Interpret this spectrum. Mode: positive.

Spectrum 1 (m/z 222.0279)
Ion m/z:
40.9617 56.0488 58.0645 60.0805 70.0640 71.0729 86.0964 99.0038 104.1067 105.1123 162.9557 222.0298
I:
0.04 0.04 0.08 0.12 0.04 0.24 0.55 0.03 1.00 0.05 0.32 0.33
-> The ion is C5H14KNO4P+. Another ion of the same compound would help confirm this. Eluted at 0.5 min.

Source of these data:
Sample origin: Mus musculus
MS platform: impact II
Preparation in this study: 10 mg tissue extracted with acetonitrile:methanol:water 2:2:1, dried, resuspended in acetonitrile-water 1:1; RP C18 UHPLC (BEH C18) on Bruker Impact II QTOF, positive mode.
Method: reversed-phase C18, positive mode, Impact II QTOF
Data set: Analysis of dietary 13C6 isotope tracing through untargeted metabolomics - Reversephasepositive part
